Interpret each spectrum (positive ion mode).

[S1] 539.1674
260.102[7]
281.079[100] (C15H14NaO4+)
282.081[21]
283.081[4]
299.090[18]
349.056[8]
Result: The ion is C30H28NaO8+. Estimated probability 0.99. Retention 22 s.

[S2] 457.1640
175.039[10] (C10H7O3+)
229.086[100] (C14H13O3+)
230.091[12]
Result: The ion is C28H25O6+. Another ion of the same compound would help confirm this. Estimated probability 0.91. Retention 98 s.

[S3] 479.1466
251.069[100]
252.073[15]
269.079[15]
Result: The ion is C28H24NaO6+. Likely class: Coumarins and derivatives. Estimated probability 0.99. Retention 53 s.

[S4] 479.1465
251.068[100] (C14H12NaO3+)
252.072[20]
269.079[17] (C14H14NaO4+)
Result: The ion is C28H24NaO6+. Likely class: Coumarins and derivatives. Estimated probability 0.99. Retention 19 s.

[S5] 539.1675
281.079[100] (C15H14NaO4+)
282.080[15]
283.083[4]
299.085[15]
331.052[5]
Result: The ion is C30H28NaO8+. Estimated probability 0.99. Retention 55 s.

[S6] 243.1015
113.898[4]
128.061[6]
131.049[39] (C9H7O+ loss of C6H8O2)
132.050[7]
158.072[4]
159.044[17] (C10H7O2+ loss of C5H8O)
161.062[5]
173.058[13]
175.037[14]
176.041[5]
184.088[6]
187.038[5] (C11H7O3+ loss of C4H8)
189.055[82] (C11H9O3+ loss of C4H6)
190.061[6]
201.056[17]
202.058[8]
211.078[5]
212.080[7]
213.055[11] (C13H9O3+ loss of C2H6)
227.071[5] (C14H11O3+ loss of CH4)
229.087[8]
243.102[100] (C15H15O3+ (precursor))
Result: The ion is C15H15O3+. Estimated probability 1.00. Retention 155 s.

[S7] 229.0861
131.048[2] (C9H7O+ loss of C5H6O2)
147.044[1] (C9H7O2+ loss of C5H6O)
155.086[1] (C12H11+ loss of C2H2O3)
158.072[1]
159.044[3] (C10H7O2+ loss of C4H6O)
169.064[1] (C12H9O+ loss of C2H4O2)
173.059[1] (C11H9O2+ loss of C3H4O)
173.096[1] (C12H13O+ loss of C2O2)
175.038[10] (C10H7O3+ loss of C4H6)
176.042[2]
183.081[1] (C13H11O+ loss of CH2O2)
185.061[2]
186.066[1]
187.039[5] (C11H7O3+ loss of C3H6)
187.076[2] (C12H11O2+ loss of C2H2O)
188.043[1]
201.054[2] (C12H9O3+ loss of C2H4)
211.073[1]
213.054[5] (C13H9O3+ loss of CH4)
214.062[4] (C13H10O3+•)
215.066[1]
229.086[100] (C14H13O3+ (precursor))
Result: The ion is C14H13O3+. Likely class: Coumarins and derivatives. Estimated probability 1.00. Retention 248 s.

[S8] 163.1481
81.070[13] (C6H9+ loss of C6H10)
82.074[4]
95.092[3]
100.020[4]
107.085[57] (C8H11+ loss of C4H8)
116.968[3]
119.012[5]
119.056[3]
121.102[3] (C9H13+ loss of C3H6)
122.105[3]
126.105[4]
133.999[3]
134.012[4]
135.116[4] (C10H15+ loss of C2H4)
139.989[4]
143.024[8]
146.030[5]
150.898[3]
156.924[6]
157.063[5]
158.034[4]
163.148[100] (C12H19+ (precursor))
Result: The ion is C12H19+. Estimated probability 0.95. Retention 129 s.

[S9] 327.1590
155.085[4] (C12H11+ loss of C8H12O4)
183.078[7]
185.060[4] (C12H9O2+ loss of C8H14O2)
211.076[6] (C14H11O2+ loss of C6H12O2)
213.053[6]
217.049[4] (C12H9O4+ loss of C8H14)
227.069[4] (C14H11O3+ loss of C6H12O)
229.049[4] (C13H9O4+ loss of C7H14)
239.070[24] (C15H11O3+ loss of C5H12O)
240.073[6]
241.049[12] (C14H9O4+ loss of C6H14)
253.085[7] (C16H13O3+ loss of C4H10O)
255.066[8] (C15H11O4+ loss of C5H12)
259.097[6] (C15H15O4+ loss of C5H8)
269.080[3] (C16H13O4+ loss of C4H10)
271.096[20] (C16H15O4+ loss of C4H8)
272.099[3]
285.112[15] (C17H17O4+ loss of C3H6)
286.114[4]
297.112[21] (C18H17O4+ loss of C2H6)
298.116[4]
327.160[100] (C20H23O4+ (precursor))
Result: C20H23O4+; most likely C20H22O4 as [M+H]+. No structure assigned. Estimated probability 0.99. Retention 19 s.
Candidates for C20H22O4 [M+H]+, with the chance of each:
  Dentatin, C=CC(C)(C)c1c2c(c(OC)c3ccc(=O)oc13)C=CC(C)(C)O2 (0.29)
  C=CC(C)(C)c1c(OC)c2c(c3ccc(=O)oc13)OC(C)(C)C=C2 (0.17)
  something else (0.54)

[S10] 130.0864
84.081[24] (C5H10N+ loss of CH2O2)
85.055[6]
86.096[7] (C5H12N+ loss of CO2)
87.043[10]
88.952[7]
130.085[100] (C6H12NO2+ (precursor))
Result: C6H12NO2+; most likely C6H11NO2 as [M+H]+. No structure assigned. Likely class: Carboxylic acids and derivatives. Estimated probability 0.92. Retention 466 s.
Candidates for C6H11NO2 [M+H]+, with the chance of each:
  2-(aziridin-1-yl)-2-methylpropanoic acid, CC(C)(C(=O)O)N1CC1 (in silico) (0.16)
  something else (0.84)

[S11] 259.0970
171.080[1] (C12H11O+ loss of C3H4O3)
173.061[1] (C11H9O2+ loss of C4H6O2)
177.055[1] (C10H9O3+ loss of C5H6O)
189.054[3] (C11H9O3+ loss of C4H6O)
201.054[5] (C12H9O3+ loss of C3H6O)
202.027[2]
203.036[2]
205.050[5] (C11H9O4+ loss of C4H6)
213.055[3] (C13H9O3+ loss of C2H6O)
217.051[4]
217.086[2] (C13H13O3+ loss of C2H2O)
226.063[2]
227.070[12] (C14H11O3+ loss of CH4O)
228.072[2]
229.050[29] (C13H9O4+ loss of C2H6)
230.054[4]
243.064[3] (C14H11O4+ loss of CH4)
244.073[4] (C14H12O4+•)
259.097[100] (C15H15O4+ (precursor))
Result: The ion is C15H15O4+. Likely class: Coumarins and derivatives. Estimated probability 1.00. Retention 182 s.

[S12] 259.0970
171.081[2] (C12H11O+ loss of C3H4O3)
173.060[2] (C11H9O2+ loss of C4H6O2)
177.055[2] (C10H9O3+ loss of C5H6O)
189.055[5] (C11H9O3+ loss of C4H6O)
201.055[6] (C12H9O3+ loss of C3H6O)
203.033[2] (C11H7O4+ loss of C4H8)
205.049[6] (C11H9O4+ loss of C4H6)
213.054[4] (C13H9O3+ loss of C2H6O)
217.050[5] (C12H9O4+ loss of C3H6)
217.087[1] (C13H13O3+ loss of C2H2O)
226.062[2]
227.070[11] (C14H11O3+ loss of CH4O)
228.074[3]
229.050[34] (C13H9O4+ loss of C2H6)
230.055[4]
243.065[4] (C14H11O4+ loss of CH4)
244.072[5] (C14H12O4+•)
259.097[100] (C15H15O4+ (precursor))
Result: The ion is C15H15O4+. Estimated probability 1.00. Retention 149 s.

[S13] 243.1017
81.067[4]
115.053[7]
131.049[44] (C9H7O+ loss of C6H8O2)
132.050[5]
145.066[5]
155.058[7]
155.088[6]
159.044[10] (C10H7O2+ loss of C5H8O)
169.063[9]
173.057[7]
175.039[8] (C10H7O3+ loss of C5H8)
176.045[5]
185.059[13] (C12H9O2+ loss of C3H6O)
187.041[8]
187.067[5]
189.055[100] (C11H9O3+ loss of C4H6)
190.062[6]
201.058[29]
213.055[10] (C13H9O3+ loss of C2H6)
228.078[5]
229.061[4]
243.102[85] (C15H15O3+ (precursor))
Result: The ion is C15H15O3+. Likely class: Coumarins and derivatives. Estimated probability 1.00. Retention 288 s.

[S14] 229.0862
131.049[1] (C9H7O+ loss of C5H6O2)
145.065[1] (C10H9O+ loss of C4H4O2)
147.044[2] (C9H7O2+ loss of C5H6O)
155.085[1] (C12H11+ loss of C2H2O3)
158.071[1]
159.043[3] (C10H7O2+ loss of C4H6O)
173.097[1] (C12H13O+ loss of C2O2)
175.039[10] (C10H7O3+ loss of C4H6)
176.044[2]
183.080[1] (C13H11O+ loss of CH2O2)
185.059[1] (C12H9O2+ loss of C2H4O)
186.067[1]
187.039[5] (C11H7O3+ loss of C3H6)
187.075[1] (C12H11O2+ loss of C2H2O)
188.043[1]
189.055[1] (C11H9O3+ loss of C3H4)
201.054[1] (C12H9O3+ loss of C2H4)
201.091[1] (C13H13O2+ loss of CO)
211.076[2] (C14H11O2+ loss of H2O)
213.055[4] (C13H9O3+ loss of CH4)
214.062[4] (C13H10O3+•)
229.086[100] (C14H13O3+ (precursor))
Result: The ion is C14H13O3+. Likely class: Coumarins and derivatives. Estimated probability 1.00. Retention 447 s.

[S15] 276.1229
102.971[11]
128.032[11]
128.060[7]
173.064[8]
177.049[8]
191.025[8]
198.985[7]
202.108[10]
212.079[12]
213.053[9]
216.975[9]
219.050[8]
229.050[27]
229.086[16] (C14H13O3+ loss of CH5NO)
230.088[14]
241.026[7]
241.967[11]
243.238[9]
256.049[8]
259.096[100] (C15H15O4+ loss of NH3)
273.079[9]
274.052[13]
Result: The ion is C15H18NO4+. Estimated probability 0.91. Retention 26 s.

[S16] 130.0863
84.081[37] (C5H10N+ loss of CH2O2)
86.096[25] (C5H12N+ loss of CO2)
88.006[11]
122.018[8]
126.039[10]
126.974[5]
130.086[100] (C6H12NO2+ (precursor))
Result: The ion is C6H12NO2+. Estimated probability 0.99. Retention 533 s.
Candidates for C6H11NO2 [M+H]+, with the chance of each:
  4,5,5-trimethyl-1,3-oxazolidin-2-one, CC1NC(=O)OC1(C)C (0.08)
  Pipecolic acid, O=C(O)C1CCCCN1 (0.04)
  cycloleucine, NC1(C(=O)O)CCCC1 (0.03)
  something else (0.85)

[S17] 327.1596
155.085[4] (C12H11+ loss of C8H12O4)
183.079[3]
185.059[2] (C12H9O2+ loss of C8H14O2)
203.033[4] (C11H7O4+ loss of C9H16)
211.076[5] (C14H11O2+ loss of C6H12O2)
213.053[4] (C13H9O3+ loss of C7H14O)
227.069[2] (C14H11O3+ loss of C6H12O)
239.073[15]
240.076[3]
241.049[9] (C14H9O4+ loss of C6H14)
241.083[3]
253.084[4]
254.091[3]
255.067[7]
259.097[5] (C15H15O4+ loss of C5H8)
271.096[22] (C16H15O4+ loss of C4H8)
272.100[2]
285.113[17] (C17H17O4+ loss of C3H6)
286.114[2]
297.111[14] (C18H17O4+ loss of C2H6)
298.119[3] (C18H18O4+•)
327.159[100] (C20H23O4+ (precursor))
Result: C20H23O4+; most likely C20H22O4 as [M+H]+. No structure assigned. Estimated probability 0.99. Retention 51 s.
Candidates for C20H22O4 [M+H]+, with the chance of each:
  Dentatin, C=CC(C)(C)c1c2c(c(OC)c3ccc(=O)oc13)C=CC(C)(C)O2 (0.29)
  C=CC(C)(C)c1c(OC)c2c(c3ccc(=O)oc13)OC(C)(C)C=C2 (0.17)
  something else (0.54)

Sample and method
Mass spectrometer: maXis 4G
Method: maXis 4G LC-MS
Run type: blank
Data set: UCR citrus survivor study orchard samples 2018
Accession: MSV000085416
